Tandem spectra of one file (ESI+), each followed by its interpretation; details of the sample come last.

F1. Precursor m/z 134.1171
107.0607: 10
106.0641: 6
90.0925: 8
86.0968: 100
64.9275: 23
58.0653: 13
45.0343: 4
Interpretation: Likely formula C6H15NO2 ([M+H]+, ion C6H16NO2+). Estimated probability 0.90.
Assigned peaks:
  m/z 86.0968 C5H12N+
  m/z 58.0653 C3H8N+

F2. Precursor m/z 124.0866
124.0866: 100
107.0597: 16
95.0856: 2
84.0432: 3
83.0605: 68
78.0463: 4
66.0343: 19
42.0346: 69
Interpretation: Ion formula C6H10N3+; adduct and structure open. Estimated probability 1.00.
Assigned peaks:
  m/z 124.0866 precursor
  m/z 107.0597 C6H7N2+
  m/z 83.0605 C4H7N2+
  m/z 66.0343 C4H4N+
  m/z 42.0346 C2H4N+

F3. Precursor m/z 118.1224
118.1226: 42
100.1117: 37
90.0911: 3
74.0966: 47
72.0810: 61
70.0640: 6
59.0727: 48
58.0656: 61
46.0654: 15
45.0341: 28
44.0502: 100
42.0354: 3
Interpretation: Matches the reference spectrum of N,N-Diethylethanolamine. Formula C6H15NO, ion [M+H]+, structure CCN(CC)CCO. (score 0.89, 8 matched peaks).
Assigned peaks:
  m/z 118.1226 precursor
  m/z 100.1117 C6H14N+
  m/z 74.0966 C4H12N+
  m/z 72.0810 C4H10N+
  m/z 70.0640 C4H8N+
  m/z 58.0656 C3H8N+
  m/z 46.0654 C2H8N+
  m/z 45.0341 C2H5O+
  m/z 44.0502 C2H6N+

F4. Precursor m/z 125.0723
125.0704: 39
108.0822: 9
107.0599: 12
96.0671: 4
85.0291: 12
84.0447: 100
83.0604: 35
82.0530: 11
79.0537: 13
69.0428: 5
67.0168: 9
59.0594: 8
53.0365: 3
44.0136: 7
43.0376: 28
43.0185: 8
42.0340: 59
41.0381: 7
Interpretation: Ion formula C6H9N2O+; adduct and structure open. Estimated probability 0.92.
Assigned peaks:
  m/z 125.0704 precursor
  m/z 107.0599 C6H7N2+
  m/z 84.0447 C4H6NO+
  m/z 83.0604 C4H7N2+
  m/z 67.0168 C4H3O+
  m/z 59.0594 C2H7N2+
  m/z 44.0136 CH2NO+
  m/z 43.0185 C2H3O+
  m/z 42.0340 C2H4N+
  m/z 41.0381 C3H5+

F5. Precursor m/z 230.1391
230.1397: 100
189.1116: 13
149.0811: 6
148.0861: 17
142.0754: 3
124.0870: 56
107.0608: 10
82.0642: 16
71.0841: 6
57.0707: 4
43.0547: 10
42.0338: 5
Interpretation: Ion formula C12H16N5+; adduct and structure open. Class: Diazines. Estimated probability 0.94.
Assigned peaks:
  m/z 230.1397 precursor
  m/z 149.0811 C7H9N4+
  m/z 148.0861 C8H10N3+
  m/z 124.0870 C6H10N3+
  m/z 107.0608 C6H7N2+
  m/z 82.0642 C5H8N+
  m/z 57.0707 C4H9+
  m/z 43.0547 C3H7+
  m/z 42.0338 C2H4N+

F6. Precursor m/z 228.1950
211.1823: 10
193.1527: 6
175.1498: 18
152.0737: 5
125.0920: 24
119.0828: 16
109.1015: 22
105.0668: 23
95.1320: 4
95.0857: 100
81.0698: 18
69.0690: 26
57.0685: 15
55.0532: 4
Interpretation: Ion formula C13H26NO2+; adduct and structure open. Estimated probability 0.99.
Assigned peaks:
  m/z 109.1015 C8H13+
  m/z 95.0857 C7H11+
  m/z 81.0698 C6H9+
  m/z 69.0690 C5H9+
  m/z 55.0532 C4H7+

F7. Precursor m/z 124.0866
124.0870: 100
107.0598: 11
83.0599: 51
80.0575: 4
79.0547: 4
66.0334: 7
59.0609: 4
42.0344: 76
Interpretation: Ion formula C6H10N3+; adduct and structure open. Estimated probability 1.00.
Assigned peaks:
  m/z 124.0870 precursor
  m/z 107.0598 C6H7N2+
  m/z 83.0599 C4H7N2+
  m/z 66.0334 C4H4N+
  m/z 59.0609 C2H7N2+
  m/z 42.0344 C2H4N+

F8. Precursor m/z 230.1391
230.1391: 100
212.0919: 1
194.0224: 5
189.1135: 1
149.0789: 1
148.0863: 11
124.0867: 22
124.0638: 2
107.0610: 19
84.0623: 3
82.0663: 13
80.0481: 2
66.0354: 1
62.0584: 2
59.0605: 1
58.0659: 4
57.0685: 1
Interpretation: Ion formula C12H16N5+; adduct and structure open. Class: Diazines. Estimated probability 0.94.
Assigned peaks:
  m/z 230.1391 precursor
  m/z 189.1135 C10H13N4+
  m/z 148.0863 C8H10N3+
  m/z 124.0867 C6H10N3+
  m/z 107.0610 C6H7N2+
  m/z 59.0605 C2H7N2+
  m/z 58.0659 C3H8N+

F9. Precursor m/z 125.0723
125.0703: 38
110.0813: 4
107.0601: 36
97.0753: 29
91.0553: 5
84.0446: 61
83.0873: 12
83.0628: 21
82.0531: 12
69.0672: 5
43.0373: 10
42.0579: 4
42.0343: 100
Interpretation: Ion formula C6H9N2O+; adduct and structure open. Estimated probability 0.91.
Assigned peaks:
  m/z 125.0703 precursor
  m/z 107.0601 C6H7N2+
  m/z 97.0753 C5H9N2+
  m/z 84.0446 C4H6NO+
  m/z 42.0343 C2H4N+

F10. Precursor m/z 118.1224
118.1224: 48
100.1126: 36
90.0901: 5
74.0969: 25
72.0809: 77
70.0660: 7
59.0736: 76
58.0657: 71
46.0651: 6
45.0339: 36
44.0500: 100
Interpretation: Putatively N,N-Diethylethanolamine (C6H15NO, [M+H]+): CCN(CC)CCO. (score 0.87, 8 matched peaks).
Assigned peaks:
  m/z 118.1224 precursor
  m/z 100.1126 C6H14N+
  m/z 74.0969 C4H12N+
  m/z 72.0809 C4H10N+
  m/z 70.0660 C4H8N+
  m/z 58.0657 C3H8N+
  m/z 46.0651 C2H8N+
  m/z 45.0339 C2H5O+
  m/z 44.0500 C2H6N+

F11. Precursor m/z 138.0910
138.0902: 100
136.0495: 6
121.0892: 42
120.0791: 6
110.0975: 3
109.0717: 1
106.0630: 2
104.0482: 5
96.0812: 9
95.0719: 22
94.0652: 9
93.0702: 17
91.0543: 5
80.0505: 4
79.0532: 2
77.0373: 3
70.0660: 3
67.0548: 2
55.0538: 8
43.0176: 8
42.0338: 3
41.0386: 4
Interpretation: Likely formula C8H11NO ([M+H]+, ion C8H12NO+). Estimated probability 0.72.
Assigned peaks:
  m/z 121.0892 C8H11N+•
  m/z 96.0812 C6H10N+
  m/z 94.0652 C6H8N+
  m/z 93.0702 C7H9+
  m/z 91.0543 C7H7+
  m/z 79.0532 C6H7+
  m/z 70.0660 C4H8N+
  m/z 67.0548 C5H7+
  m/z 55.0538 C4H7+
  m/z 43.0176 C2H3O+
  m/z 42.0338 C2H4N+
  m/z 41.0386 C3H5+
Chance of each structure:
  2,4,6-Trimethylpyridine 1-oxide, Cc1cc(C)[n+]([O-])c(C)c1 as [M+H]+ 0.25
  1-hydroxy-2,4,5-trimethylpyridin-1-ium, Cc1cc(C)[n+](O)cc1C as [M]+ 0.13
  1-hydroxy-2,3,6-trimethylpyridin-1-ium, Cc1ccc(C)[n+](O)c1C as [M]+ 0.09
  1-hydroxy-2,3,4-trimethylpyridin-1-ium, Cc1cc[n+](O)c(C)c1C as [M]+ 0.07
  2,3,5-trimethyl-1-oxidopyridin-1-ium, Cc1cc(C)c(C)[n+]([O-])c1 as [M+H]+ 0.04
  none of these 0.42

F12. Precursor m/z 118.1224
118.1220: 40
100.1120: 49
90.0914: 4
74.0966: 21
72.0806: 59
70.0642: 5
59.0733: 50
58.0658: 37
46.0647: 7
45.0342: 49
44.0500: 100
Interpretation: Level 2: N,N-Diethylethanolamine | C6H15NO | [M+H]+ | N(CC)(CC)CCO. (Organic nitrogen compounds > Organonitrogen compounds). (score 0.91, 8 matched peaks).
Assigned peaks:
  m/z 118.1220 precursor
  m/z 100.1120 C6H14N+
  m/z 74.0966 C4H12N+
  m/z 72.0806 C4H10N+
  m/z 70.0642 C4H8N+
  m/z 58.0658 C3H8N+
  m/z 46.0647 C2H8N+
  m/z 45.0342 C2H5O+
  m/z 44.0500 C2H6N+

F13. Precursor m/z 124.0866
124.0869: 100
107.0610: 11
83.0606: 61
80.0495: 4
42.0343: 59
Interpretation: Ion formula C6H10N3+; adduct and structure open. Estimated probability 1.00.
Assigned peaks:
  m/z 124.0869 precursor
  m/z 107.0610 C6H7N2+
  m/z 83.0606 C4H7N2+
  m/z 80.0495 C5H6N+
  m/z 42.0343 C2H4N+

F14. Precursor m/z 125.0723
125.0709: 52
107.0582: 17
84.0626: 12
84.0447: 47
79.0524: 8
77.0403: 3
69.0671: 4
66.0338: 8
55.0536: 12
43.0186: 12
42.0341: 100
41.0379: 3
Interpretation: Ion formula C6H9N2O+; adduct and structure open. Estimated probability 0.91.
Assigned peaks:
  m/z 125.0709 precursor
  m/z 84.0447 C4H6NO+
  m/z 66.0338 C4H4N+
  m/z 55.0536 C4H7+
  m/z 43.0186 C2H3O+
  m/z 42.0341 C2H4N+

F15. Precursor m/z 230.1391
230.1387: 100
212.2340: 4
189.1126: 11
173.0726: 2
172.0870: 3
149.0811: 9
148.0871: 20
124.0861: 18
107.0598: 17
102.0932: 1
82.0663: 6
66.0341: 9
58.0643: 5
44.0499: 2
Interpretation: Ion formula C12H16N5+; adduct and structure open. Class: Diazines. Estimated probability 1.00.
Assigned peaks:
  m/z 230.1387 precursor
  m/z 189.1126 C10H13N4+
  m/z 172.0870 C10H10N3+
  m/z 149.0811 C7H9N4+
  m/z 148.0871 C8H10N3+
  m/z 124.0861 C6H10N3+
  m/z 107.0598 C6H7N2+
  m/z 66.0341 C4H4N+
  m/z 58.0643 C3H8N+
  m/z 44.0499 C2H6N+

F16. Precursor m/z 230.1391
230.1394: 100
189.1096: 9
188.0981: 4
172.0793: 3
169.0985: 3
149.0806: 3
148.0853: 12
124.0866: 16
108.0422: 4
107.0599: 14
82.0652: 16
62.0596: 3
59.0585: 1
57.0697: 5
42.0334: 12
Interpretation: Ion formula C12H16N5+; adduct and structure open. Estimated probability 0.94.
Assigned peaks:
  m/z 230.1394 precursor
  m/z 124.0866 C6H10N3+
  m/z 108.0422 C4H4N4+•
  m/z 107.0599 C6H7N2+
  m/z 82.0652 C5H8N+
  m/z 57.0697 C4H9+
  m/z 42.0334 C2H4N+

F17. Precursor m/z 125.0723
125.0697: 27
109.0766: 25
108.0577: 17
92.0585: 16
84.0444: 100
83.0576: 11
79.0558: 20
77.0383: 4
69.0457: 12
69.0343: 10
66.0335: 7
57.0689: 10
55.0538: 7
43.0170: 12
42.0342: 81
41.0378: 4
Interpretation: Ion formula C6H9N2O+; adduct and structure open. Estimated probability 0.91.
Assigned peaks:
  m/z 125.0697 precursor
  m/z 84.0444 C4H6NO+
  m/z 69.0457 C3H5N2+
  m/z 69.0343 C4H5O+
  m/z 66.0335 C4H4N+
  m/z 57.0689 C4H9+
  m/z 55.0538 C4H7+
  m/z 43.0170 C2H3O+
  m/z 42.0342 C2H4N+

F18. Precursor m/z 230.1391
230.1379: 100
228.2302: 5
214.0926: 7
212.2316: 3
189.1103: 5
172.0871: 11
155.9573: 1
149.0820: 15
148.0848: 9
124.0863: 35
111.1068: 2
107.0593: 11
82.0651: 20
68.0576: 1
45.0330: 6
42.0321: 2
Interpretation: Ion formula C12H16N5+; adduct and structure open. Class: Diazines. Estimated probability 0.94.
Assigned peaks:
  m/z 230.1379 precursor
  m/z 172.0871 C10H10N3+
  m/z 149.0820 C7H9N4+
  m/z 124.0863 C6H10N3+
  m/z 107.0593 C6H7N2+
  m/z 82.0651 C5H8N+

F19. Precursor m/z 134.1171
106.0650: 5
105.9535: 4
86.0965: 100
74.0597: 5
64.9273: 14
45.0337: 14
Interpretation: Likely formula C6H15NO2 ([M+H]+, ion C6H16NO2+). Estimated probability 0.91.
Assigned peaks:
  m/z 86.0965 C5H12N+
  m/z 74.0597 C3H8NO+
  m/z 45.0337 C2H5O+

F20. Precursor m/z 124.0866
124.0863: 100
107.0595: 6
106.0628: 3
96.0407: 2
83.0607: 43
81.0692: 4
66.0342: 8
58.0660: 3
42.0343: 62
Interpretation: Ion formula C6H10N3+; adduct and structure open. Estimated probability 1.00.
Assigned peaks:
  m/z 124.0863 precursor
  m/z 107.0595 C6H7N2+
  m/z 83.0607 C4H7N2+
  m/z 66.0342 C4H4N+
  m/z 58.0660 C3H8N+
  m/z 42.0343 C2H4N+

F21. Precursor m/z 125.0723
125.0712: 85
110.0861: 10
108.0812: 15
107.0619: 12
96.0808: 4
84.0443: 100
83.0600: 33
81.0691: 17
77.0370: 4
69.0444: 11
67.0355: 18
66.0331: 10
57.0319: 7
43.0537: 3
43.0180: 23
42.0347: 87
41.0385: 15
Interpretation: Ion formula C6H9N2O+; adduct and structure open. Estimated probability 0.91.
Assigned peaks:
  m/z 125.0712 precursor
  m/z 84.0443 C4H6NO+
  m/z 83.0600 C4H7N2+
  m/z 69.0444 C3H5N2+
  m/z 66.0331 C4H4N+
  m/z 43.0180 C2H3O+
  m/z 42.0347 C2H4N+
  m/z 41.0385 C3H5+

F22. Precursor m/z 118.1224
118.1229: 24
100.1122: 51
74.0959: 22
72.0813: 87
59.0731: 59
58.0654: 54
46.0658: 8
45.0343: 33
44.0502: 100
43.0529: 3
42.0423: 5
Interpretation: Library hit: N,N-Diethylethanolamine; C6H15NO; [M+H]+; OCCN(CC)CC. Belongs to Organonitrogen compounds. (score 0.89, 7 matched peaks).
Assigned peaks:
  m/z 118.1229 precursor
  m/z 100.1122 C6H14N+
  m/z 74.0959 C4H12N+
  m/z 72.0813 C4H10N+
  m/z 58.0654 C3H8N+
  m/z 46.0658 C2H8N+
  m/z 45.0343 C2H5O+
  m/z 44.0502 C2H6N+

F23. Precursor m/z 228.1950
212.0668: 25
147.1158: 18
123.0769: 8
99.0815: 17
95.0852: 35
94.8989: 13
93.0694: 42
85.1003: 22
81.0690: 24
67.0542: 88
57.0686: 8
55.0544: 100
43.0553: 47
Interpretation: Ion formula C13H26NO2+; adduct and structure open. Estimated probability 0.97.
Assigned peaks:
  m/z 147.1158 C11H15+
  m/z 95.0852 C7H11+
  m/z 93.0694 C7H9+
  m/z 85.1003 C6H13+
  m/z 81.0690 C6H9+
  m/z 67.0542 C5H7+
  m/z 55.0544 C4H7+

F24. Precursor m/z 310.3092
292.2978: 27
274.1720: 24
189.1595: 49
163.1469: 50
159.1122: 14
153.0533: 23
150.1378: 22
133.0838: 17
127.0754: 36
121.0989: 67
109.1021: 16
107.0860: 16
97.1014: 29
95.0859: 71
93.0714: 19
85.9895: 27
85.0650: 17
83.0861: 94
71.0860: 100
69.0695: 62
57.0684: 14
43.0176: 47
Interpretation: Ion formula C20H40NO+; adduct and structure open. Estimated probability 0.96.
Assigned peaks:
  m/z 292.2978 C20H38N+
  m/z 163.1469 C12H19+
  m/z 109.1021 C8H13+
  m/z 107.0860 C8H11+
  m/z 97.1014 C7H13+
  m/z 95.0859 C7H11+
  m/z 85.0650 C5H9O+
  m/z 83.0861 C6H11+
  m/z 71.0860 C5H11+
  m/z 69.0695 C5H9+
  m/z 43.0176 C2H3O+

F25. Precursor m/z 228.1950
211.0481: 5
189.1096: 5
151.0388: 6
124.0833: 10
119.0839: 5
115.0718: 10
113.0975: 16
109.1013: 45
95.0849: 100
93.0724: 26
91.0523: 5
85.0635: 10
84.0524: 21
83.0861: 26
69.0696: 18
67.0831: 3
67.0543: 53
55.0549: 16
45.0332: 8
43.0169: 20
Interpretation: Ion formula C13H26NO2+; adduct and structure open. Estimated probability 0.97.
Assigned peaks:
  m/z 109.1013 C8H13+
  m/z 95.0849 C7H11+
  m/z 83.0861 C6H11+
  m/z 69.0696 C5H9+
  m/z 67.0543 C5H7+
  m/z 55.0549 C4H7+
  m/z 45.0332 C2H5O+
  m/z 43.0169 C2H3O+

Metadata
Source: Homo sapiens
Acquired on: 6545 Q-TOF LC/MS
Dataset: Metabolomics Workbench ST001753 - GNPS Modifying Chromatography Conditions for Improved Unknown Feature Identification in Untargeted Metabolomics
Keywords: GNPS
